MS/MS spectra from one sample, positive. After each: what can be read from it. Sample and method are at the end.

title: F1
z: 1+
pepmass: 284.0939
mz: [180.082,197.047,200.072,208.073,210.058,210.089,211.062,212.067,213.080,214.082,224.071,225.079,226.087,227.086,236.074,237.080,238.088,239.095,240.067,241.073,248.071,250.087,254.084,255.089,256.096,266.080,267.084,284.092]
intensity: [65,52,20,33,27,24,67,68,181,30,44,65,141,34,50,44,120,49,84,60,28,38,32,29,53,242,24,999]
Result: Composition C16H14NO4+; not identified further. Estimated probability 0.96. RT = 57 s

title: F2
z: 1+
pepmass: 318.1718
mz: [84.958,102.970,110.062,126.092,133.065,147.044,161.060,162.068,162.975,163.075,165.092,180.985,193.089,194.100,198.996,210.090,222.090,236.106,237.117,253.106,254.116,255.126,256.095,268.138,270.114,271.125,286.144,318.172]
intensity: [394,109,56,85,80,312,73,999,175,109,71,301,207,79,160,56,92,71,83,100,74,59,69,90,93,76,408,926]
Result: Composition C18H24NO4+; not identified further. Estimated probability 0.96. RT = 119 s

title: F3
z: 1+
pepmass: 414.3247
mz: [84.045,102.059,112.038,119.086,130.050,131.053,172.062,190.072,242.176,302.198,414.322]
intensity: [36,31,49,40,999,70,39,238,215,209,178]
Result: C23H44NO5+; most likely C23H43NO5 as [M+H]+. No structure assigned. Estimated probability 0.93. RT = 291 s

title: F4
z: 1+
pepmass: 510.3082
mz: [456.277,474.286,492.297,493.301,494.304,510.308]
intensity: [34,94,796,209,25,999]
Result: C27H44NO8+; most likely C27H43NO8 as [M+H]+. No structure assigned. Estimated probability 1.00. RT = 106 s.
Candidates for C27H43NO8 [M+H]+, with the chance of each: CC1CCC2N(C1)CC1C(C(O)C(O)C3(O)C1CC14OC5(O)C(O)CCC1(C)C5CC(O)C34)C2(C)O: 21%; CC1CCC2N(C1)CC1C(C(O)C(O)C3(O)C1CCC14OC5(O)C(O)CCC1C5CC(O)C43)C2(C)O: 10%; CC1CCC2N(C1)CC1C3(O)CC4(O)C(CCC5C(=O)C(O)CCC54C)C3(O)CC(O)C1(O)C2(C)O: 5%; none of these: 64%

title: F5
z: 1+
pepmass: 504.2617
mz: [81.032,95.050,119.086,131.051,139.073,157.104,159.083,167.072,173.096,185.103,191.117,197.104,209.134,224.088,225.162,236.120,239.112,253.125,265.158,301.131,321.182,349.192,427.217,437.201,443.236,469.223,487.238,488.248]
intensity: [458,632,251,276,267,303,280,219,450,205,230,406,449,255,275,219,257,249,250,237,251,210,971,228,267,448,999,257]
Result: Composition C27H38NO8+; not identified further. Estimated probability 0.99. RT = 208 s

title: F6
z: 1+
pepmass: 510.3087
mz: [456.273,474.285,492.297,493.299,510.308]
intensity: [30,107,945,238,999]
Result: C27H44NO8+; most likely C27H43NO8 as [M+H]+. No structure assigned. Likely class: Steroids and steroid derivatives. Estimated probability 1.00. RT = 108 s.
Candidates for C27H43NO8 [M+H]+, with the chance of each: CC1CCC2N(C1)CC1C(C(O)C(O)C3(O)C1CC14OC5(O)C(O)CCC1(C)C5CC(O)C34)C2(C)O: 21%; CC1CCC2N(C1)CC1C(C(O)C(O)C3(O)C1CCC14OC5(O)C(O)CCC1C5CC(O)C43)C2(C)O: 10%; CC1CCC2N(C1)CC1C3(O)CC4(O)C(CCC5C(=O)C(O)CCC54C)C3(O)CC(O)C1(O)C2(C)O: 5%; none of these: 64%

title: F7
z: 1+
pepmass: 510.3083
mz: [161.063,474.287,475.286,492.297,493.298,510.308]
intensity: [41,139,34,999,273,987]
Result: C27H44NO8+; most likely C27H43NO8 as [M+H]+. No structure assigned. Estimated probability 0.98. RT = 110 s.
Candidates for C27H43NO8 [M+H]+, with the chance of each: CC1CCC2N(C1)CC1C(C(O)C(O)C3(O)C1CC14OC5(O)C(O)CCC1(C)C5CC(O)C34)C2(C)O: 21%; CC1CCC2N(C1)CC1C(C(O)C(O)C3(O)C1CCC14OC5(O)C(O)CCC1C5CC(O)C43)C2(C)O: 10%; CC1CCC2N(C1)CC1C3(O)CC4(O)C(CCC5C(=O)C(O)CCC54C)C3(O)CC(O)C1(O)C2(C)O: 5%; none of these: 64%

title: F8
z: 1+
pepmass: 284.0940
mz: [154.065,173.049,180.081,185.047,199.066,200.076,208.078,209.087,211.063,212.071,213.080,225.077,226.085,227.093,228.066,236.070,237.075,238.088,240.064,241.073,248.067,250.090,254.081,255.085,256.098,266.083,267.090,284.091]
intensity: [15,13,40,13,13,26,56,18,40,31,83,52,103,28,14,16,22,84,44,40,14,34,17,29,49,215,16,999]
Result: Composition C16H14NO4+; not identified further. Estimated probability 0.96. RT = 54 s

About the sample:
Acquired on: Maxis II HD Bruker q-TOF
Study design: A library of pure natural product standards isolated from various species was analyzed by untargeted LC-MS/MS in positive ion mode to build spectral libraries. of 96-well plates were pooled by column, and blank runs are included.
Run type: standard
Study: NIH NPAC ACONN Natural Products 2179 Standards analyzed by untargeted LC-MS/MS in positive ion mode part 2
